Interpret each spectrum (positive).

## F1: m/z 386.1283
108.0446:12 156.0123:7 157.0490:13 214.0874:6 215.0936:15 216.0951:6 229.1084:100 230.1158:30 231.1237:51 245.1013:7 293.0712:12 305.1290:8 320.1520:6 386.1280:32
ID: Ion C18H20N5O3S+, likely [M+H]+ of C18H19N5O3S; structure open. Likely class: Benzene and substituted derivatives. Confidence 0.95. RT = 5.6 min.
Assigned peaks: 108.0446 C6H6NO+; 156.0123 C6H6NO2S+; 214.0874 C13H12NO2+; 215.0936 C11H11N4O+; 229.1084 C12H13N4O+; 231.1237 C12H15N4O+; 293.0712 C12H13N4O3S+; 320.1520 C18H18N5O+; 386.1280 C18H20N5O3S+ (precursor)
Structure candidates for C18H19N5O3S [M+H]+, most likely first: Nc1ccc(S(=O)(=O)Nc2nc3ccccc3nc2N2CCOCC2)cc1 (0.11); something else (0.89)

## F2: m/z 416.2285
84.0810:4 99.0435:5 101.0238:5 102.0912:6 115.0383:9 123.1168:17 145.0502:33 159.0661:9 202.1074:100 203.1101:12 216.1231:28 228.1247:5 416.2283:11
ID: Ion C20H34NO8+, likely [M+H]+ of C20H33NO8; structure open. Confidence 0.92. RT = 3.1 min.
Assigned peaks: 84.0810 C5H10N+; 99.0435 C5H7O2+; 101.0238 C4H5O3+; 102.0912 C5H12NO+; 115.0383 C5H7O3+; 123.1168 C9H15+; 145.0502 C6H9O4+; 159.0661 C7H11O4+; 202.1074 C9H16NO4+; 216.1231 C10H18NO4+; 228.1247 C11H18NO4+; 416.2283 C20H34NO8+ (precursor)
Structure candidates for C20H33NO8 [M+H]+, most likely first: COC(=O)CCC(=O)OC1CC(C)(C)N(CCOC(=O)CCC(=O)O)C(C)(C)C1 (in silico) (0.21); something else (0.79)

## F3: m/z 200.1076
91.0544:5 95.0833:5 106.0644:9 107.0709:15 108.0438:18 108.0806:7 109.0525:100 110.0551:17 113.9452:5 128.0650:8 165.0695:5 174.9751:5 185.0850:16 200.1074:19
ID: Ion C13H14NO+, likely [M+H]+ of C13H13NO; structure open. Confidence 0.92. RT = 5.4 min.
Assigned peaks: 91.0544 C7H7+; 106.0644 C7H8N+; 108.0438 C6H6NO+; 108.0806 C7H10N+; 165.0695 C13H9+; 200.1074 C13H14NO+ (precursor)

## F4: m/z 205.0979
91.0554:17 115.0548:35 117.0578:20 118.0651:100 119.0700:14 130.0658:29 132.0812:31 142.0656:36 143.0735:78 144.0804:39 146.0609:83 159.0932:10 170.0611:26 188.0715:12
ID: [M+H]+ of Tryptophan (C11H12N2O2); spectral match. NC(Cc1c[nH]c2ccccc12)C(=O)O. Class: Organoheterocyclic compounds > Indoles and derivatives. RT = 1.2 min.
Assigned peaks: 91.0554 C7H7+; 115.0548 C9H7+; 118.0651 C8H8N+; 130.0658 C9H8N+ indolylmethyl (quinolinium); 132.0812 C9H10N+; 142.0656 C10H8N+; 144.0804 C10H10N+; 146.0609 C9H8NO+; 159.0932 C10H11N2+ tryptophan immonium; 170.0611 C11H8NO+; 188.0715 C11H10NO2+

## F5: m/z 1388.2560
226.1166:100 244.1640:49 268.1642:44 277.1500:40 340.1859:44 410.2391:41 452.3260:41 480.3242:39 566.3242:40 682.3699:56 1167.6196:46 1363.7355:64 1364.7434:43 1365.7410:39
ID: Unknown. RT = 5.2 min

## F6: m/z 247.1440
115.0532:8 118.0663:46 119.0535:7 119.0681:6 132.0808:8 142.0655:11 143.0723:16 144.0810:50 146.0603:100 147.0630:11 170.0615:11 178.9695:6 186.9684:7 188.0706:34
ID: Composition C14H19N2O2+; not identified further. Likely class: Carboxylic acids and derivatives. Confidence 1.00. RT = 1.8 min.
Assigned peaks: 115.0532 C9H7+; 118.0663 C8H8N+; 132.0808 C9H10N+; 142.0655 C10H8N+; 144.0810 C10H10N+; 146.0603 C9H8NO+; 170.0615 C11H8NO+; 188.0706 C11H10NO2+

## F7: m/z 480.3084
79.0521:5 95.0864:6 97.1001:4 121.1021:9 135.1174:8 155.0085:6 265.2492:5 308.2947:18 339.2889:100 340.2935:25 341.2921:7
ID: [M+H]+ of LPE 18:1, C23H46NO7P (rule-based lipid annotation). RT = 6.7 min.
Assigned peaks: 95.0864 C7H11+; 97.1001 C7H13+; 121.1021 C9H13+; 135.1174 C10H15+; 308.2947 C20H38NO+; 339.2889 C21H39O3+

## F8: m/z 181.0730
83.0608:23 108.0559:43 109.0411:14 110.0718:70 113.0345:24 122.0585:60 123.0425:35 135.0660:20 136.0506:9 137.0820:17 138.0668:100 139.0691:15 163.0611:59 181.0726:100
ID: Level 3: C7H8N4O2 | [M+H]+ | Theobromine or isomer | O=c1[nH]c(=O)c2c(ncn2C)n1C. (Organoheterocyclic compounds > Imidazopyrimidines). RT = 0.9 min.
Assigned peaks: 83.0608 C4H7N2+; 108.0559 C5H6N3+; 110.0718 C5H8N3+; 113.0345 C4H5N2O2+; 135.0660 C6H7N4+; 137.0820 C6H9N4+; 138.0668 C6H8N3O+; 163.0611 C7H7N4O+; 181.0726 C7H9N4O2+ (precursor)

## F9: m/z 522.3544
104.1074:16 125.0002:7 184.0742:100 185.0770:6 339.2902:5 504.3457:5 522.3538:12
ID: lysophosphatidylcholine; LPC 18:1; C26H52NO7P; [M+H]+. RT = 6.8 min.
Assigned peaks: 104.1074 C5H14NO+; 125.0002 C2H6O4P+; 339.2902 C21H39O3+; 504.3457 C26H51NO6P+; 522.3538 C26H53NO7P+ (precursor)

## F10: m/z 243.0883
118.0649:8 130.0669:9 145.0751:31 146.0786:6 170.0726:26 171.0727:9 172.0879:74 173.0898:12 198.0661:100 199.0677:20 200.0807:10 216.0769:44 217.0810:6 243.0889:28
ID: Formula C12H10N4O2, ion [M+H]+. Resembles lumichrome (c12cc(C)c(C)cc1nc1nc(O)nc(O)c1n2) but not peak for peak; possibly an isomer. Belongs to Organoheterocyclic compounds > Pteridines and derivatives. RT = 3.7 min.
Assigned peaks: 118.0649 C8H8N+; 130.0669 C9H8N+; 145.0751 C9H9N2+; 170.0726 C10H8N3+; 172.0879 C10H10N3+; 198.0661 C11H8N3O+; 200.0807 C11H10N3O+; 216.0769 C11H10N3O2+; 243.0889 C12H11N4O2+ (precursor)

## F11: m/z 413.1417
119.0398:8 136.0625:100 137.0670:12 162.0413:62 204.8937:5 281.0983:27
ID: [M+H]+ of C15H20N6O8. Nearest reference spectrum N6-Threonylcarbamoyladenosine, CC(O)C(NC(=O)Nc1ncnc2c1ncn2C1OC(CO)C(O)C1O)C(=O)O; the fit is partial, so an isomer is as likely. Compound class: Nucleosides, nucleotides, and analogues / Purine nucleosides. RT = 2.5 min.
Assigned peaks: 136.0625 C5H6N5+

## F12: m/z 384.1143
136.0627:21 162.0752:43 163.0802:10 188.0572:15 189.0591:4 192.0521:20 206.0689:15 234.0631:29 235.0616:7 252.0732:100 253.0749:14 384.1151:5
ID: Level 3: C14H17N5O8 | [M+H]+ | S-N6-succinyladenosine or isomer | O=C(O)CC(Nc1ncnc2c1ncn2C1OC(CO)C(O)C1O)C(=O)O. (Nucleosides, nucleotides, and analogues / Purine nucleosides). RT = 0.9 min.
Assigned peaks: 136.0627 C5H6N5+; 206.0689 C8H8N5O2+; 252.0732 C9H10N5O4+; 384.1151 C14H18N5O8+ (precursor)

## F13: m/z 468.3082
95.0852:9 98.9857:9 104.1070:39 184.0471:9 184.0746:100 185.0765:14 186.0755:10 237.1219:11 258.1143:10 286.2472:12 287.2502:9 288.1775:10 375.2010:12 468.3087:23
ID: Fragments are those of a lysophosphatidylcholine. Mass fits LPC 14:0, C22H46NO7P, as [M+H]+. RT = 6.0 min.
Assigned peaks: 95.0852 C7H11+; 98.9857 H4O4P+; 104.1070 C5H14NO+; 186.0755 C8H12NO4+; 468.3087 C22H47NO7P+ (precursor)

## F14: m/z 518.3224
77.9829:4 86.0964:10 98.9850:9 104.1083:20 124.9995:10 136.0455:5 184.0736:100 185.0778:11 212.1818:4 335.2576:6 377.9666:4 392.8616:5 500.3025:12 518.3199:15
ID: [M+H]+ of LPC 18:3, C26H48NO7P (rule-based lipid annotation). RT = 6.1 min.
Assigned peaks: 86.0964 C5H12N+; 98.9850 H4O4P+; 104.1083 C5H14NO+; 124.9995 C2H6O4P+; 184.0736 C5H15NO4P+; 335.2576 C21H35O3+; 518.3199 C26H49NO7P+ (precursor)

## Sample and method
Organism: Homo sapiens
Instrument: maXis
Run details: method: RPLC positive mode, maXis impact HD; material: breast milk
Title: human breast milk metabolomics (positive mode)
Keywords: breast milk, prenatal, drugs
